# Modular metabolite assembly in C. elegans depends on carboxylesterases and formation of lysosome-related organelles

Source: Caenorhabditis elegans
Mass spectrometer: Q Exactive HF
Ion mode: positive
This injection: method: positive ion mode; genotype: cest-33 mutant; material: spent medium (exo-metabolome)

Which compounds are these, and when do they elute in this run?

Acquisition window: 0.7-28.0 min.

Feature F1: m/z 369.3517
369.3516  100 "C27H45+ precursor"; 147.1168  70 "C11H15+"; 161.1325  59 "C12H17+"; 81.0693  57 "C6H9+"; 95.0821  56; 109.0972  53; 135.1158  37 "C10H15+"; 69.0701  31 "C5H9+"; 107.0808  25; 93.0665  25; 83.0849  23 "C6H11+"; 175.1481  22 "C13H19+"; 133.1002  22 "C10H13+"; 67.0544  22 "C5H7+"; 149.1325  22 "C11H17+"; 105.0653  21; 119.0829  21; 121.0985  20; 123.1141  20; 97.0969  17; 57.0702  15 "C4H9+"; 215.1796  14 "C16H23+"; 55.0546  14 "C4H7+"; 71.0857  13 "C5H11+"; 243.2107  12 "C18H27+"; 203.1794  11 "C15H23+"; 163.1481  11 "C12H19+"; 111.1127  11
Interpretation: Composition C27H45+; not identified further. Confidence 1.00. tR 20.19 min.
Candidates, with the chance of each: Cholestan-3-One, CC(C)CCCC(C)C1CCC2C3CCC4CC(=O)CCC4(C)C3CCC12C as [M+H-H2O]+: 0.18; 5-beta-cholestan-3-beta,6-beta-diol, CC(C)CCCC(C)C1CCC2C3CC(O)C4CC(O)CCC4(C)C3CCC12C as [M+H-2H2O]+: 0.07; 5beta-cholestane-3alpha,7alpha-diol, CC(C)CCCC(C)C1CCC2C3C(O)CC4CC(O)CCC4(C)C3CCC12C as [M+H-2H2O]+: 0.06; 5alpha-Hydroxycholesterol, CC(C)CCCC(C)C1CCC2C3CCC4(O)CC(O)CCC4(C)C3CCC12C as [M+H-2H2O]+: 0.06; CC(C)CCCC(C)C1CCC2C3CCC4CC(O)CC(O)C4(C)C3CCC12C as [M+H-2H2O]+: 0.05; not listed: 0.58

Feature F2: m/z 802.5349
619.4697  100 "C41H63O4+"; 146.9819  55 "C2H5NaO4P+"; 86.0952  48 "C5H12N+"; 743.4620  15; 597.4877  11; 184.0735  8; 71.0731  8; 91.0516  7; 67.0545  7 "C5H7+"; 95.0821  6; 57.0703  6 "C4H9+"; 313.2738  5; 81.0694  5 "C6H9+"; 79.0543  5 "C6H7+"; 71.0857  4 "C5H11+"; 93.0665  4; 802.5360  4 "C44H78NNaO8P+ precursor"; 105.0653  3; 487.2221  3; 131.0846  2; 117.0666  2; 69.0701  2; 119.0830  2; 83.0849  2; 124.9981  2
Interpretation: [M+Na]+ of PC 36:5, C44H78NO8P. Confidence 0.91. tR 19.84 min.

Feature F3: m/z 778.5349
146.9818  100 "C2H5NaO4P+"; 595.4696  92 "C39H63O4+"; 86.0952  68 "C5H12N+"; 184.0734  36; 573.4876  23; 67.0545  20 "C5H7+"; 719.4616  19 "C39H69NaO8P+"; 81.0693  18 "C6H9+"; 95.0821  17; 93.0665  11; 71.0731  11; 69.0701  10 "C5H9+"; 57.0703  10 "C4H9+"; 79.0543  9 "C6H7+"; 55.0546  8 "C4H7+"; 353.3050  8; 91.0516  8; 637.5158  8; 71.0857  7 "C5H11+"; 83.0850  7 "C6H11+"; 778.5349  6 "C42H78NNaO8P+ precursor"; 109.0972  6; 124.9981  6; 107.0808  5; 164.0083  5 "C2H8NNaO4P+"; 105.0653  4; 121.0985  4; 120.9635  4
Interpretation: Composition C42H78NNaO8P+; not identified further. Likely class: Glycerophospholipids. Confidence 0.97. tR 18.85 min.

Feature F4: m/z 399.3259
399.3258  100 "C27H43O2+ precursor"; 69.0701  12 "C5H9+"; 245.1537  10 "C16H21O2+"; 57.0703  10 "C4H9+"; 381.3152  9; 227.1430  7 "C16H19O+"; 173.0962  7 "C12H13O+"; 83.0849  6 "C6H11+"; 81.0694  6 "C6H9+"; 213.1275  6 "C15H17O+"; 55.0546  5 "C4H7+"; 201.1275  4 "C14H17O+"; 97.0970  4; 71.0857  4 "C5H11+"; 175.1117  4 "C12H15O+"; 191.1066  3 "C12H15O2+"; 111.1128  3; 93.0665  3; 95.0821  3; 161.0961  3 "C11H13O+"; 215.1431  3 "C15H19O+"; 199.0730  3; 107.0808  3; 171.0804  3 "C12H11O+"; 105.0653  3; 185.0960  3 "C13H13O+"; 187.1119  3 "C13H15O+"; 159.0805  2 "C11H11O+"
Interpretation: Composition C27H43O2+; not identified further. Confidence 0.99. tR 20.99 min.
Candidates for C27H42O2 [M+H]+, with the chance of each: CC(C)CCCC(C)C1CCC2C3=C(CCC21C)C1(C)CCC(O)CC1=CC3=O: 0.23; CC(C)CCCC(C)C1CCC2C3=CC(=O)C4CC(=O)CCC4(C)C3CCC21C (in silico): 0.03; not listed: 0.74

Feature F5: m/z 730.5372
184.0733  100 "C5H15NO4P+"; 589.5189  23; 86.0952  21 "C5H12N+"; 124.9980  12; 81.0693  7 "C6H9+"; 95.0820  6; 67.0545  6 "C5H7+"; 60.0811  5 "C3H10N+"; 57.0702  4 "C4H9+"; 109.0972  3; 71.0857  3; 69.0701  2; 83.0849  2
Interpretation: Composition C40H77NO8P+; not identified further. Likely class: Glycerophospholipids. Confidence 1.00. tR 19.18 min.

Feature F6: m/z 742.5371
184.0734  100 "C5H15NO4P+"; 601.5188  45; 86.0952  24 "C5H12N+"; 81.0693  15 "C6H9+"; 67.0544  13 "C5H7+"; 124.9980  13; 95.0820  13; 69.0701  8 "C5H9+"; 109.0972  6; 83.0849  6 "C6H11+"; 55.0546  6 "C4H7+"; 93.0665  5; 60.0811  4 "C3H10N+"; 79.0542  4 "C6H7+"; 57.0702  4 "C4H9+"; 97.0969  4; 121.0985  3; 107.0808  3; 265.2525  3; 71.0857  3; 123.1141  3; 135.1159  3; 146.9818  2; 71.0731  2; 91.0516  2; 263.2370  2
Interpretation: Composition C41H77NO8P+; not identified further. Likely class: Glycerophospholipids. Confidence 1.00. tR 18.77 min.

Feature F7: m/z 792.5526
184.0733  100 "C5H15NO4P+"; 86.0952  23 "C5H12N+"; 124.9980  14; 60.0811  5 "C3H10N+"; 146.9818  2
Interpretation: Tentative composition C45H79NO8P+. tR 19.59 min.

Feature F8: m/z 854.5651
671.4999  100; 146.9818  69 "C2H5NaO4P+"; 86.0951  51 "C5H12N+"; 795.4923  13 "C45H73NaO8P+"; 91.0516  10; 649.5184  10 "C43H69O4+"; 67.0544  10 "C5H7+"; 93.0665  8; 71.0731  8; 79.0542  8 "C6H7+"; 81.0693  7 "C6H9+"; 184.0733  6; 95.0820  6; 105.0653  5; 854.5654  4 "C48H82NNaO8P+ precursor"; 670.4882  3; 119.0829  3; 107.0808  3; 69.0701  2; 131.0845  2; 121.0986  2; 117.0664  2
Interpretation: Likely formula C48H82NO8P ([M+Na]+, ion C48H82NNaO8P+). Likely class: Glycerophospholipids. Confidence 0.93. tR 18.87 min.

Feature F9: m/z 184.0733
184.0733  100 "C5H15NO4P+ precursor"; 86.0952  58 "C5H12N+"; 124.9980  43; 60.0811  11 "C3H10N+"; 98.9798  4; 71.0731  3; 104.1017  3; 105.0288  2; 106.0322  2; 141.9836  2
Interpretation: Composition C5H15NO4P+; not identified further. Possibly formed in the source. Confidence 0.98. tR 18.93 min.

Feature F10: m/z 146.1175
73.0285  100 "C3H5O2+"; 87.0422  49; 146.1176  46 "C7H16NO2+ precursor"; 100.1076  39; 74.0965  24 "C4H12N+"; 72.0809  15 "C4H10N+"; 121.9634  7; 122.9669  5; 123.9627  5; 62.9293  5; 118.0616  3; 60.0811  3; 64.9275  2
Interpretation: Composition C7H16NO2+; not identified further. Confidence 0.99. tR 20.31 min.

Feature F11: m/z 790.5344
607.4694  100 "C40H63O4+"; 146.9818  85 "C2H5NaO4P+"; 86.0952  61 "C5H12N+"; 731.4615  21 "C40H69NaO8P+"; 585.4875  20; 184.0734  15; 67.0545  11 "C5H7+"; 95.0821  10; 81.0693  9 "C6H9+"; 91.0516  9; 71.0731  9; 790.5344  7 "C43H78NNaO8P+ precursor"; 93.0665  7; 57.0702  7 "C4H9+"; 79.0543  7 "C6H7+"; 649.5074  6; 164.0083  6 "C2H8NNaO4P+"; 71.0857  5 "C5H11+"; 120.9635  5; 105.0653  5; 69.0701  5 "C5H9+"; 55.0546  4 "C4H7+"; 124.9980  4; 83.0849  3; 109.0972  3; 107.0808  3; 119.0830  3; 489.2379  3
Interpretation: Composition C43H78NNaO8P+; not identified further. Likely class: Glycerophospholipids. Confidence 0.93. tR 19.05 min.

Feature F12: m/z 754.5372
184.0734  100 "C5H15NO4P+"; 613.5189  78; 95.0821  25; 86.0952  24 "C5H12N+"; 81.0693  21 "C6H9+"; 67.0545  19 "C5H7+"; 327.2895  18; 91.0516  16; 57.0702  16 "C4H9+"; 124.9981  14; 93.0665  12; 79.0543  12 "C6H7+"; 71.0857  11 "C5H11+"; 105.0653  11; 83.0849  9 "C6H11+"; 109.0972  9; 69.0701  9 "C5H9+"; 119.0830  9; 250.2530  8 "C17H32N+"; 55.0546  7 "C4H7+"; 85.1000  7 "C6H13+"; 97.0969  6; 107.0809  5; 133.1002  5 "C10H13+"; 60.0811  4 "C3H10N+"; 121.0986  4; 131.0846  4 "C10H11+"; 123.1141  4
Interpretation: Composition C42H77NO8P+; not identified further. Likely class: Glycerophospholipids. Confidence 1.00. tR 19.23 min.

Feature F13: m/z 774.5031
633.4852  100; 164.0083  66 "C2H8NNaO4P+"; 120.9635  55; 611.5034  17; 731.4611  14 "C40H69NaO8P+"; 774.5020  12 "C42H74NNaO8P+ precursor"; 95.0821  9; 327.2895  9; 67.0545  8 "C5H7+"; 91.0516  8; 57.0703  8 "C4H9+"; 81.0693  7 "C6H9+"; 79.0543  6 "C6H7+"; 71.0857  5 "C5H11+"; 93.0665  5; 145.9978  5 "C2H6NNaO3P+"; 184.0734  4; 105.0653  4; 461.2065  4; 69.0701  4; 55.0546  4; 651.4954  3; 109.0972  3; 131.0847  3; 117.0665  3; 429.2379  3; 83.0849  3; 167.9798  3
Interpretation: Likely formula C42H74NO8P ([M+Na]+, ion C42H74NNaO8P+). Likely class: Glycerophospholipids. Confidence 0.90. tR 20.15 min.

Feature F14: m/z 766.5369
184.0734  100; 86.0952  34 "C5H12N+"; 625.5189  20; 146.9818  19 "C2H5NaO4P+"; 341.3052  17; 583.4696  15 "C38H63O4+"; 124.9981  14; 67.0545  10 "C5H7+"; 95.0821  10; 81.0693  10 "C6H9+"; 57.0703  9 "C4H9+"; 91.0516  8; 79.0543  7 "C6H7+"; 71.0857  6 "C5H11+"; 93.0665  5; 60.0811  5 "C3H10N+"; 561.4879  5; 707.4619  5; 131.0846  4; 71.0731  4; 55.0546  4; 109.0972  4; 69.0701  4; 105.0653  4; 85.1000  3; 119.0830  3; 83.0849  3; 117.0665  3
Interpretation: Composition C41H78NNaO8P+; not identified further. Likely class: Glycerophospholipids. This ion alone may not settle the call. Confidence 0.96. tR 18.87 min.

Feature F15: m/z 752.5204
611.5026  100; 327.2894  76; 146.9818  64 "C2H5NaO4P+"; 95.0820  49; 81.0693  46 "C6H9+"; 67.0544  41 "C5H7+"; 569.4537  38 "C37H61O4+"; 86.0952  38 "C5H12N+"; 91.0516  37; 57.0702  32 "C4H9+"; 79.0543  30 "C6H7+"; 164.0083  29 "C2H8NNaO4P+"; 93.0665  26; 71.0857  25 "C5H11+"; 69.0701  21 "C5H9+"; 184.0734  20; 120.9635  19; 109.0972  19; 131.0846  19 "C10H11+"; 83.0849  18 "C6H11+"; 55.0546  18 "C4H7+"; 105.0653  18; 117.0664  17; 119.0830  15; 547.4719  14; 97.0969  13; 107.0808  13; 693.4454  11 "C37H67NaO8P+"
Interpretation: Composition C40H76NNaO8P+; not identified further. Likely class: Glycerophospholipids. This ion alone may not settle the call. Confidence 0.98. tR 19.14 min.
